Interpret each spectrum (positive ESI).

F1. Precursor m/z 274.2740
274.2747:100[precursor] 257.1748:1 256.2636:5[C16H34NO+] 256.1745:1 212.2373:13[C14H30N+] 131.0860:1 131.0706:1 123.1170:1[C9H15+] 116.0714:1 113.0600:1 109.1015:2[C8H13+] 106.0866:5 105.0704:1 102.0917:2 97.1017:1[C7H13+] 95.0860:1[C7H11+] 95.0498:1 88.0763:5 85.1016:1[C6H13+] 85.0655:1[C5H9O+] 83.0860:1[C6H11+] 81.0705:1[C6H9+]
Assignment: Ion formula C16H36NO2+; adduct and structure open. Likely class: Fatty Acyls. Confidence 1.00. tR 8.9 min.

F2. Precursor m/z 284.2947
284.2944:41[precursor] 158.1904:14[C10H24N+] 127.1119:100[C8H15O+] 85.0654:7[C5H9O+]
Assignment: Ion formula C18H38NO+; adduct and structure open. Confidence 0.99. tR 8.9 min.

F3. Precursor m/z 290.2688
290.2688:100[precursor] 272.2590:2[C16H34NO2+] 272.2319:3 272.1720:2 242.2478:43[C15H32NO+] 227.1277:2 151.0966:1 122.0815:8[C4H12NO3+] 119.0858:1 118.0864:4[C5H12NO2+] 107.0858:1 95.0862:1 93.0705:1 88.0763:9[C4H10NO+] 86.0605:1 83.0862:1 81.0706:1
Assignment: Ion formula C16H36NO3+; adduct and structure open. Likely class: Organonitrogen compounds. Confidence 0.99. tR 9.0 min.

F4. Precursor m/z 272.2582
272.2596:100[precursor] 254.2482:10[C16H32NO+] 254.2121:6 254.1859:1 241.2357:2 240.1675:1 237.1848:4 236.2006:1 211.2055:4[C14H27O+] 208.2065:1[C14H26N+] 199.1691:2[C12H23O2+] 121.1015:1 109.1017:1[C8H13+] 107.0859:1 104.0710:27[C4H10NO2+] 100.1126:2[C6H14N+] 100.0764:2[C5H10NO+] 95.0862:3[C7H11+] 93.0706:1 85.1019:2[C6H13+] 83.0862:1 81.0704:2[C6H9+]
Assignment: C16H34NO2+; most likely C16H33NO2 as [M+H]+. No structure assigned. Confidence 0.74. tR 9.0 min.

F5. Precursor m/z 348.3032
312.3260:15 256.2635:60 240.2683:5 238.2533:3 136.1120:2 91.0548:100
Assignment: No annotation. tR 9.0 min.

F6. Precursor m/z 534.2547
517.2281:33[C24H37O12+] 389.1803:2 345.1561:3 217.1069:4[C10H17O5+] 173.0810:100[C8H13O4+] 155.0704:43[C8H11O3+] 129.0546:5[C6H9O3+] 127.0757:2 111.0444:11[C6H7O2+] 101.0601:3 83.0496:4[C5H7O+]
Assignment: C24H40NO12+; most likely C24H36O12 as [M+NH4]+. No structure assigned. Confidence 0.93. tR 9.0 min.
Chance of each structure for C24H36O12 [M+NH4]+: O=C1CCCCC(=O)OCCOC(=O)CCCCC(=O)OCCOC(=O)CCCCC(=O)OCCO1 (in silico) (0.22); other (0.78)

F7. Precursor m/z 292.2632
292.2643:58[precursor] 274.1873:3 247.2056:100[C17H27O+] 246.1852:2 191.1429:11[C13H19O+] 177.1275:20[C12H17O+] 163.1117:47[C11H15O+] 149.0962:8[C10H13O+] 135.0807:7[C9H11O+] 121.0649:3 107.0844:2 98.9831:7 95.0845:2
Assignment: Ion formula C19H34NO+; adduct and structure open. Likely class: Benzene and substituted derivatives. Confidence 1.00. tR 9.3 min.

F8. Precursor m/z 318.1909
219.1744:3 183.1744:42[C12H23O+] 136.1121:4 113.0600:100[C6H9O2+] 109.1015:2 95.0860:3 91.0547:4 81.0705:2
Assignment: C15H28NO6+; most likely C15H24O6 as [M+NH4]+. No structure assigned. Confidence 0.93. tR 9.4 min.

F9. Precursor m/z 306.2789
306.2788:35[precursor] 177.1273:100[C12H17O+] 149.1324:2 137.0960:5[C9H13O+] 135.0804:2 130.1591:41[C8H20N+] 119.0856:3
Assignment: C20H36NO+; most likely C20H35NO as [M+H]+. No structure assigned. Likely class: Benzene and substituted derivatives. Confidence 0.78. tR 9.4 min.
Chance of each structure for C20H35NO [M+H]+: 2-tert-butyl-6-[(dibutylamino)methyl]-4-methylphenol, CCCCN(CCCC)Cc1cc(C)cc(C(C)(C)C)c1O (0.34); 2-tert-butyl-4-[(dibutylamino)methyl]-6-methylphenol, CCCCN(CCCC)Cc1cc(C)c(O)c(C(C)(C)C)c1 (0.04); other (0.62)

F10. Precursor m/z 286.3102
286.3100:100[precursor] 268.2637:7 268.2280:2 251.2003:1 174.1853:2[C10H24NO+] 158.1904:11[C10H24N+] 156.1748:6[C10H22N+] 142.1228:2 100.0762:1 86.0607:2
Assignment: Ion formula C18H40NO+; adduct and structure open. Confidence 0.99. tR 9.4 min.

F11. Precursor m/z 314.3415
314.3413:100[precursor] 186.2216:24[C12H28N+] 158.1903:14[C10H24N+] 129.1273:1 111.1171:3[C8H15+] 97.1016:3[C7H13+] 83.0861:7[C6H11+]
Assignment: Ion formula C20H44NO+; adduct and structure open. Confidence 0.99. tR 9.7 min.

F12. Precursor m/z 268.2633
268.2639:100[precursor] 250.1888:1 211.2056:2[C14H27O+] 204.1824:1 158.1907:1[C10H24N+] 148.1204:1 135.1175:1[C10H15+] 134.1048:1 123.1170:2[C9H15+] 122.1049:1 121.1015:2[C9H13+] 111.1171:1[C8H15+] 109.1015:3[C8H13+] 107.0860:1[C8H11+] 97.1016:2[C7H13+] 95.0860:5[C7H11+] 94.0737:1 93.0705:1[C7H9+] 85.1017:2[C6H13+] 83.0861:2[C6H11+] 81.0705:4[C6H9+] 79.0548:1[C6H7+]
Assignment: Best ion formula, uncertain: C17H34NO+. Confidence 0.82. tR 9.7 min.

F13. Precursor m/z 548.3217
513.2805:3 379.2114:3 363.2166:20[C21H31O5+] 345.2057:5 305.1760:3 229.1435:16[C12H21O4+] 209.1173:100[C12H17O3+] 191.1067:24[C12H15O2+] 175.1123:3 173.1173:8[C9H17O3+] 173.0963:33[C12H13O+] 161.0961:11[C11H13O+] 159.0807:2 155.1068:5[C9H15O2+] 147.0804:3 145.0652:3 135.0806:84[C9H11O+] 133.0649:13[C9H9O+] 119.0857:4 109.1016:12[C8H13+] 107.0496:6[C7H7O+] 105.0702:4
Assignment: C30H46NO8+; most likely C30H42O8 as [M+NH4]+. No structure assigned. Likely class: Benzene and substituted derivatives. Confidence 0.99. tR 9.7 min.

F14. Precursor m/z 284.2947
284.2949:100[precursor] 266.2840:1 172.1696:32[C10H22NO+] 109.1015:2[C8H13+] 95.0858:1 81.0704:1
Assignment: Ion formula C18H38NO+; adduct and structure open. Confidence 1.00. tR 9.8 min.

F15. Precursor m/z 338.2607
321.2641:8 302.2850:99[C21H36N+] 246.1985:17[C14H29ClN+] 212.2374:7[C14H30N+] 210.2217:41[C14H28N+] 198.1856:2 195.1227:6 190.1354:2 184.2061:3 177.1122:2 156.1747:4 133.0860:10 109.1014:2 97.1018:2 91.0548:100[C7H7+] 89.0603:20 85.1018:5[C6H13+] 84.0815:2
Assignment: Ion formula C21H37ClN+; adduct and structure open. Likely class: Benzene and substituted derivatives. Confidence 1.00. tR 9.9 min.

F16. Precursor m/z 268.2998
268.2997:100[precursor] 182.1904:2 156.1747:69[C10H22N+] 155.1669:3 154.1591:4[C10H20N+] 84.0813:16[C5H10N+]
Assignment: Ion formula C18H38N+; adduct and structure open. Confidence 1.00. tR 9.9 min.

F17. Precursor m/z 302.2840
302.2841:100[precursor] 284.2938:1 226.2163:1 211.2295:3 210.2216:17[C14H28N+] 168.1745:1 156.1747:2[C10H22N+] 154.1592:1[C10H20N+] 140.1433:1 136.1121:3[C9H14N+] 134.0965:10[C9H12N+] 111.1170:1 105.0702:1 97.1016:2[C7H13+] 91.0547:11[C7H7+] 85.0894:1 84.0814:19[C5H10N+] 83.0861:2[C6H11+]
Assignment: Ion formula C21H36N+; adduct and structure open. Confidence 1.00. tR 10.0 min.

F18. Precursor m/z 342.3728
342.3728:100[precursor] 186.2217:30[C12H28N+] 184.2061:1 97.1016:6[C7H13+] 83.0861:13[C6H11+]
Assignment: Ion formula C22H48NO+; adduct and structure open. Confidence 1.00. tR 10.0 min.

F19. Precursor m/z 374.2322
346.2377:12[C21H32NO3+] 282.2792:2 255.2319:19 190.0863:7[C11H12NO2+] 164.1071:100[C10H14NO+] 162.0913:2 155.1431:3 149.0838:3 127.1119:4[C8H15O+] 121.0650:3 114.1280:2 91.0548:6[C7H7+] 85.1018:2
Assignment: Best ion formula, uncertain: C22H32NO4+. Confidence 0.53. tR 10.1 min.

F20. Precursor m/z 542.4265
542.4272:2[precursor] 525.4002:6[C27H57O9+] 371.2271:7 327.2016:4[C14H31O8+] 287.2576:3 283.1754:3[C12H27O7+] 243.2319:6[C15H31O2+] 221.1382:3[C10H21O5+] 177.1124:17[C8H17O4+] 155.1799:2[C11H23+] 133.0861:60[C6H13O3+] 117.0913:6[C6H13O2+] 99.1173:4[C7H15+] 97.1017:3[C7H13+] 89.0603:100[C4H9O2+] 87.0447:6[C4H7O2+] 85.1018:24[C6H13+]
Assignment: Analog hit: Polidocanol | CCCCCCCCCCCCOCCOCCOCCOCCOCCOCCOCCOCCOCCO | [M+NH4]+ | delta -58.0419 | -C3H6O. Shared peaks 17, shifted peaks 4. That gives C27H56O9 ([M+NH4]+). The link is tentative. tR 10.5 min.

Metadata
Source given for the study: environmental samples
Mass spectrometer: Q Exactive
Preparation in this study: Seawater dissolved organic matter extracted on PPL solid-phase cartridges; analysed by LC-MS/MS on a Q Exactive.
Setting: coastal survey (MBHUI)
Extract: PPL solid phase extraction
Material: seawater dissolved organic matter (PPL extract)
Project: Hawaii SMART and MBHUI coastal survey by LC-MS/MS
